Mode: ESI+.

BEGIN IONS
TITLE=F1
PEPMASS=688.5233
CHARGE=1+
87.0440 11 C4H7O2+
89.0597 100 C4H9O2+
131.0703 3 C6H11O3+
133.0860 66
177.1124 14 C8H17O4+
221.1389 3 C10H21O5+
503.3065 26 C22H47O12+
END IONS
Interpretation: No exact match. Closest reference: Polidocanol, CCCCCCCCCCCCOCCOCCOCCOCCOCCOCCOCCOCCOCCO ([M+NH4]+ 600.4681), shifted by +88.0524 (+C4H8O2). Ion C34H74NO12+, neutral C34H70O12. Treat the relationship as a lead only. Elutes at 13.3 min.

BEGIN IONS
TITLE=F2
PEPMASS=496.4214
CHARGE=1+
89.0596 100
133.0859 58
177.1122 15
195.1226 6 C8H19O5+
239.1489 6 C10H23O6+
283.1751 75 C12H27O7+
END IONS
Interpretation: C26H58NO7+; most likely C26H54O7 as [M+NH4]+. No structure assigned. Elutes at 13.4 min.
Candidates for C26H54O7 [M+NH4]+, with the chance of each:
  3,6,9,12,15,18-Hexaoxadotriacontan-1-ol, CCCCCCCCCCCCCCOCCOCCOCCOCCOCCOCCO (0.30)
  CCCCCCCCCCCCC(C)OCCOCCOCCOCCOCCOCCO (in silico) (0.07)
  other (0.63)

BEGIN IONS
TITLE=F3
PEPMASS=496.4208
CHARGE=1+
89.0596 100
133.0858 59
177.1122 13
195.1226 5 C8H19O5+
239.1489 6 C10H23O6+
283.1751 73 C12H27O7+
END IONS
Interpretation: C26H58NO7+; most likely C26H54O7 as [M+NH4]+. No structure assigned. Elutes at 13.5 min.
Candidates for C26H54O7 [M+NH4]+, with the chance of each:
  3,6,9,12,15,18-Hexaoxadotriacontan-1-ol, CCCCCCCCCCCCCCOCCOCCOCCOCCOCCOCCO (0.30)
  CCCCCCCCCCCCC(C)OCCOCCOCCOCCOCCOCCO (in silico) (0.07)
  other (0.63)

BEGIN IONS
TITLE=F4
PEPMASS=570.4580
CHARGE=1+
87.0439 4 C4H7O2+
89.0595 100 C4H9O2+
90.0629 16
133.0858 59
134.0892 15
177.1122 12 C8H17O4+
178.1157 4
371.2281 23 C16H35O9+
372.2314 28
END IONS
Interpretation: C29H64NO9+; most likely C29H60O9 as [M+NH4]+. No structure assigned. Class: Organooxygen compounds. Elutes at 13.4 min.
Candidates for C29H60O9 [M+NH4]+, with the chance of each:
  CCCCCCCCCCCC(C)OCCOCCOCCOCCOCCOCCOCCOCCO (0.26)
  CCCCCCCCCCCCCOCCOCCOCCOCCOCCOCCOCCOCCO (0.14)
  CCCCCCCCCCC(CC)OCCOCCOCCOCCOCCOCCOCCOCCO (in silico) (0.04)
  CCCCCCC(CCCCCC)OCCOCCOCCOCCOCCOCCOCCOCCO (in silico) (0.03)
  other (0.53)

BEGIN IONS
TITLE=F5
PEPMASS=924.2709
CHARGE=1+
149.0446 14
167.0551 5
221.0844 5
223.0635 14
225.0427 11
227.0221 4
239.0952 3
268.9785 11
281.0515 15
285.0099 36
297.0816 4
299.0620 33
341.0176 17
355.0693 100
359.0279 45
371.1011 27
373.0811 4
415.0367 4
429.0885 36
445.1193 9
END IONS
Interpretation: No confident match or formula. Elutes at 13.4 min.

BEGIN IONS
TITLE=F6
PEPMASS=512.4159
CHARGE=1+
87.0441 3
89.0597 100 C4H9O2+
133.0860 66
177.1124 12 C8H17O4+
221.1387 3
239.1494 4 C10H23O6+
283.1758 5 C12H27O7+
327.2016 52 C14H31O8+
END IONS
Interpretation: C26H58NO8+; most likely C26H54O8 as [M+NH4]+. No structure assigned. Elutes at 13.3 min.
Candidates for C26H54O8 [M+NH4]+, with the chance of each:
  Dodecylheptaglycol, CCCCCCCCCCCCOCCOCCOCCOCCOCCOCCOCCO (0.30)
  CCCCCCCCCCC(C)OCCOCCOCCOCCOCCOCCOCCO (in silico) (0.05)
  other (0.65)

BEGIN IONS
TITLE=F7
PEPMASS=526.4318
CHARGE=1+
89.0596 100
133.0859 70
177.1123 13
221.1385 3
239.1491 5 C10H23O6+
283.1755 5 C12H27O7+
327.2013 62 C14H31O8+
END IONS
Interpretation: C27H60NO8+; most likely C27H56O8 as [M+NH4]+. No structure assigned. Elutes at 13.4 min.
Candidates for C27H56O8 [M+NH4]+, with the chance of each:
  CCCCCCCCCCCCCOCCOCCOCCOCCOCCOCCOCCO (0.19)
  CCCCCCCCCCCC(C)OCCOCCOCCOCCOCCOCCOCCO (in silico) (0.10)
  other (0.71)

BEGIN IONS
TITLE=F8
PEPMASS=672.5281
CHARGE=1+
87.0439 9 C4H7O2+
89.0596 100 C4H9O2+
90.0630 13
133.0860 62
134.0894 12
177.1125 12 C8H17O4+
178.1159 3
459.2821 16 C20H43O11+
460.2855 20
END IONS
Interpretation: C34H74NO11+; most likely C34H70O11 as [M+NH4]+. No structure assigned. Elutes at 13.4 min.
Candidates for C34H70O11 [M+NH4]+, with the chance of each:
  CCCCCCCCCCCCCCOCCOCCOCCOCCOCCOCCOCCOCCOCCOCCO (0.28)
  CCCCCCCCCCCCC(C)OCCOCCOCCOCCOCCOCCOCCOCCOCCOCCO (in silico) (0.05)
  other (0.67)

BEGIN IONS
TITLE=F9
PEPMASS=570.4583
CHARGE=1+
87.0439 4 C4H7O2+
89.0596 100 C4H9O2+
90.0630 18
91.0641 6
133.0860 49
134.0894 16
135.0906 6
177.1126 11 C8H17O4+
178.1157 3
371.2294 11 C16H35O9+
372.2329 17
373.2351 19
END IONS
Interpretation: C29H64NO9+; most likely C29H60O9 as [M+NH4]+. No structure assigned. Elutes at 13.4 min.
Candidates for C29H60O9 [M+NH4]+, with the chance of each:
  CCCCCCCCCCCC(C)OCCOCCOCCOCCOCCOCCOCCOCCO (0.26)
  CCCCCCCCCCCCCOCCOCCOCCOCCOCCOCCOCCOCCO (0.14)
  CCCCCCCCCCC(CC)OCCOCCOCCOCCOCCOCCOCCOCCO (in silico) (0.04)
  CCCCCCC(CCCCCC)OCCOCCOCCOCCOCCOCCOCCOCCO (in silico) (0.03)
  other (0.53)

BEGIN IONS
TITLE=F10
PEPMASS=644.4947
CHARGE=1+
87.0440 8 C4H7O2+
89.0596 100 C4H9O2+
133.0859 64
177.1123 14 C8H17O4+
221.1387 3 C10H21O5+
459.2802 30 C20H43O11+
644.4933 3 precursor
END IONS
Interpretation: Level 3: related to the [M+NH4]+ ion of Polidocanol, CCCCCCCCCCCCOCCOCCOCCOCCOCCOCCOCCOCCOCCO, with +C2H4O (+44.0262 Da). That gives C32H66O11 ([M+NH4]+). The scaffold is a hypothesis. Elutes at 13.4 min.

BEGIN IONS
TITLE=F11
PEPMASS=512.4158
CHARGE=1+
89.0597 100 C4H9O2+
133.0860 65
177.1124 11 C8H17O4+
239.1493 4 C10H23O6+
283.1757 5 C12H27O7+
327.2015 53 C14H31O8+
END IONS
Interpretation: C26H58NO8+; most likely C26H54O8 as [M+NH4]+. No structure assigned. Elutes at 13.5 min.
Candidates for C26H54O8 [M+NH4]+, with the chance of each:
  Dodecylheptaglycol, CCCCCCCCCCCCOCCOCCOCCOCCOCCOCCOCCO (0.30)
  CCCCCCCCCCC(C)OCCOCCOCCOCCOCCOCCOCCO (in silico) (0.05)
  other (0.65)

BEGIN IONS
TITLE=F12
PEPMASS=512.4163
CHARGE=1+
89.0594 100 C4H9O2+
90.0628 16
133.0856 57
134.0890 17
177.1120 11 C8H17O4+
178.1156 4
283.1754 4 C12H27O7+
284.1787 3
327.2016 28 C14H31O8+
328.2051 32
END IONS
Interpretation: C26H58NO8+; most likely C26H54O8 as [M+NH4]+. No structure assigned. Class: Organooxygen compounds. Elutes at 13.5 min.
Candidates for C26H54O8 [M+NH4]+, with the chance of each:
  Dodecylheptaglycol, CCCCCCCCCCCCOCCOCCOCCOCCOCCOCCOCCO (0.30)
  CCCCCCCCCCC(C)OCCOCCOCCOCCOCCOCCOCCO (in silico) (0.05)
  other (0.65)

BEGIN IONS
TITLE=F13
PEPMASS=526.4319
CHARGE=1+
87.0440 3
89.0597 100
133.0860 68
177.1123 13
221.1387 3
239.1492 5 C10H23O6+
283.1756 5 C12H27O7+
327.2014 60 C14H31O8+
END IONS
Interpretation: C27H60NO8+; most likely C27H56O8 as [M+NH4]+. No structure assigned. Elutes at 13.3 min.
Candidates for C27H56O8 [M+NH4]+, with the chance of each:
  CCCCCCCCCCCCCOCCOCCOCCOCCOCCOCCOCCO (0.19)
  CCCCCCCCCCCC(C)OCCOCCOCCOCCOCCOCCOCCO (in silico) (0.10)
  other (0.71)

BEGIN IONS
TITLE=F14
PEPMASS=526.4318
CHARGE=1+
87.0440 3
89.0596 100
133.0859 69
177.1123 12
221.1386 3
239.1492 5 C10H23O6+
283.1755 5 C12H27O7+
327.2013 61 C14H31O8+
END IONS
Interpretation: C27H60NO8+; most likely C27H56O8 as [M+NH4]+. No structure assigned. Elutes at 13.6 min.
Candidates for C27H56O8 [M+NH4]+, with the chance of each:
  CCCCCCCCCCCCCOCCOCCOCCOCCOCCOCCOCCO (0.19)
  CCCCCCCCCCCC(C)OCCOCCOCCOCCOCCOCCOCCO (in silico) (0.10)
  other (0.71)

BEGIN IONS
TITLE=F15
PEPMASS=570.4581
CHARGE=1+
87.0440 5 C4H7O2+
89.0597 100 C4H9O2+
133.0860 67
177.1123 15 C8H17O4+
221.1385 3
283.1757 5 C12H27O7+
327.2013 4 C14H31O8+
371.2279 49 C16H35O9+
END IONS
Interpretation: C29H64NO9+; most likely C29H60O9 as [M+NH4]+. No structure assigned. Class: Organooxygen compounds. Elutes at 13.3 min.
Candidates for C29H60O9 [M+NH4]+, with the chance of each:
  CCCCCCCCCCCC(C)OCCOCCOCCOCCOCCOCCOCCOCCO (0.26)
  CCCCCCCCCCCCCOCCOCCOCCOCCOCCOCCOCCOCCO (0.14)
  CCCCCCCCCCC(CC)OCCOCCOCCOCCOCCOCCOCCOCCO (in silico) (0.04)
  CCCCCCC(CCCCCC)OCCOCCOCCOCCOCCOCCOCCOCCO (in silico) (0.03)
  other (0.53)

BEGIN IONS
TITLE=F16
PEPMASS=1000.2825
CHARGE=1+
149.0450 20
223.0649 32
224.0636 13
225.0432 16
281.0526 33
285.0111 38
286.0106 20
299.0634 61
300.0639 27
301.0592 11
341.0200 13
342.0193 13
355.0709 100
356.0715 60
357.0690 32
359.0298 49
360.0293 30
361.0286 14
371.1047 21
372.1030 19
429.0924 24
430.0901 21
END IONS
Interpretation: No confident match or formula. Elutes at 13.5 min.

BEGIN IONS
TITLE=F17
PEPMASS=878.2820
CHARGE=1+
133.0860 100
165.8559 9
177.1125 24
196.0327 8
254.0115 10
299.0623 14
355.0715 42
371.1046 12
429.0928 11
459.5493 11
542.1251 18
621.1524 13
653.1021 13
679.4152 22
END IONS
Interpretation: No confident match or formula. Elutes at 13.5 min.

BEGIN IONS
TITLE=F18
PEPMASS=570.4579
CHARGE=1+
87.0437 5 C4H7O2+
89.0595 100 C4H9O2+
90.0629 17
91.0640 5
133.0859 49
134.0893 14
135.0908 7
177.1125 9 C8H17O4+
178.1152 4
371.2293 11 C16H35O9+
372.2322 17
373.2347 19
END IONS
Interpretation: C29H64NO9+; most likely C29H60O9 as [M+NH4]+. No structure assigned. Elutes at 13.5 min.
Candidates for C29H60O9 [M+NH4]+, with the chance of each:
  CCCCCCCCCCCC(C)OCCOCCOCCOCCOCCOCCOCCOCCO (0.26)
  CCCCCCCCCCCCCOCCOCCOCCOCCOCCOCCOCCOCCO (0.14)
  CCCCCCCCCCC(CC)OCCOCCOCCOCCOCCOCCOCCOCCO (in silico) (0.04)
  CCCCCCC(CCCCCC)OCCOCCOCCOCCOCCOCCOCCOCCO (in silico) (0.03)
  other (0.53)

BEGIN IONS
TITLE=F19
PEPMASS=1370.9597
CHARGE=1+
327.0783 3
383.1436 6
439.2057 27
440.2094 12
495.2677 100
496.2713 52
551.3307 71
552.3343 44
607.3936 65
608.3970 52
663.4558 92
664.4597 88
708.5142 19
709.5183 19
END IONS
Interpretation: No annotation. Elutes at 13.3 min.

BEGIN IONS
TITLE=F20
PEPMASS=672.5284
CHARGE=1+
87.0439 8 C4H7O2+
89.0596 100 C4H9O2+
133.0858 65
177.1122 14 C8H17O4+
221.1386 4
459.2798 33 C20H43O11+
672.5255 4 precursor
END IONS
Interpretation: C34H74NO11+; most likely C34H70O11 as [M+NH4]+. No structure assigned. Elutes at 13.3 min.
Candidates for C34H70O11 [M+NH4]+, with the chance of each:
  CCCCCCCCCCCCCCOCCOCCOCCOCCOCCOCCOCCOCCOCCOCCO (0.28)
  CCCCCCCCCCCCC(C)OCCOCCOCCOCCOCCOCCOCCOCCOCCOCCO (in silico) (0.05)
  other (0.67)

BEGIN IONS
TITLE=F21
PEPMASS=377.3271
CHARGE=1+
89.0596 100
125.0918 4
133.0861 39
151.0975 7
177.1136 6
195.1230 32 C8H19O5+
237.9953 4
260.9524 4
284.2370 4
308.0783 4
367.7172 4
END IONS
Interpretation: C21H45O5+; most likely C21H44O5 as [M+H]+. No structure assigned. Elutes at 13.4 min.
Candidates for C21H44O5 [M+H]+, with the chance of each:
  2-[2-[2-(2-tridecoxyethoxy)ethoxy]ethoxy]ethanol, CCCCCCCCCCCCCOCCOCCOCCOCCO (0.28)
  2-[2-[2-[2-(11-methyldodecoxy)ethoxy]ethoxy]ethoxy]ethanol, CC(C)CCCCCCCCCCOCCOCCOCCOCCO (0.03)
  other (0.69)

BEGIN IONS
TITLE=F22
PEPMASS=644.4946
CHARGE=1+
87.0441 9 C4H7O2+
89.0597 100 C4H9O2+
131.0705 3
133.0861 61
177.1125 14 C8H17O4+
221.1389 4
283.2642 4 C18H35O2+
459.2806 30 C20H43O11+
END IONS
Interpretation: C32H70NO11+; most likely C32H66O11 as [M+NH4]+. No structure assigned. Class: Organooxygen compounds. Elutes at 13.3 min.
Candidates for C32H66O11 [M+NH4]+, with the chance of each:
  CCCCCCCCCCCCOCCOCCOCCOCCOCCOCCOCCOCCOCCOCCO (0.37)
  CC(C)CC(C)CC(CC(C)C)OCCOCCOCCOCCOCCOCCOCCOCCOCCOCCO (0.06)
  CCCCCCCCCCC(C)OCCOCCOCCOCCOCCOCCOCCOCCOCCOCCO (in silico) (0.04)
  other (0.53)

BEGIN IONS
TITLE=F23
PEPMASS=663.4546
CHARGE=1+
327.0776 4
383.1408 17 C22H24O4P+
439.2028 48 C26H32O4P+
495.2651 100 C30H40O4P+
551.3275 48 C34H48O4P+
607.3904 32 C38H56O4P+ (loss of C4H8)
663.4550 13 precursor
END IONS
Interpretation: Level 2: Tris(2,4-di-tert-butylphenyl)phosphate | C42H63O4P | [M+H]+ | CC(C)(C)c1ccc(OP(=O)(Oc2ccc(C(C)(C)C)cc2C(C)(C)C)Oc2ccc(C(C)(C)C)cc2C(C)(C)C)c(C(C)(C)C)c1 Possibly an in-source product of F19. Elutes at 13.3 min.

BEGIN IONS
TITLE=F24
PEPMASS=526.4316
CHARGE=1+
87.0440 3
89.0596 100
133.0859 69
177.1123 13
221.1386 3
239.1492 5 C10H23O6+
283.1756 5 C12H27O7+
327.2016 62 C14H31O8+
END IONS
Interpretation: C27H60NO8+; most likely C27H56O8 as [M+NH4]+. No structure assigned. Elutes at 13.4 min.
Candidates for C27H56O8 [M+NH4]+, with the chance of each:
  CCCCCCCCCCCCCOCCOCCOCCOCCOCCOCCOCCO (0.19)
  CCCCCCCCCCCC(C)OCCOCCOCCOCCOCCOCCOCCO (in silico) (0.10)
  other (0.71)

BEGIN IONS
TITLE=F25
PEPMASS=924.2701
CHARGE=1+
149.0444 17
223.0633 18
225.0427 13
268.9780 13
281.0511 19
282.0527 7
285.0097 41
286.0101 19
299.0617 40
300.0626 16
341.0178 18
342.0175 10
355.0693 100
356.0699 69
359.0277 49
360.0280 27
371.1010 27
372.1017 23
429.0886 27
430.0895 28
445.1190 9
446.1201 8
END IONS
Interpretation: Not annotated. Elutes at 13.5 min.

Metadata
MS platform: Orbitrap ID-X
Run type: blank
Method: Orbitrap ID-X LC-MS/MS
Dataset: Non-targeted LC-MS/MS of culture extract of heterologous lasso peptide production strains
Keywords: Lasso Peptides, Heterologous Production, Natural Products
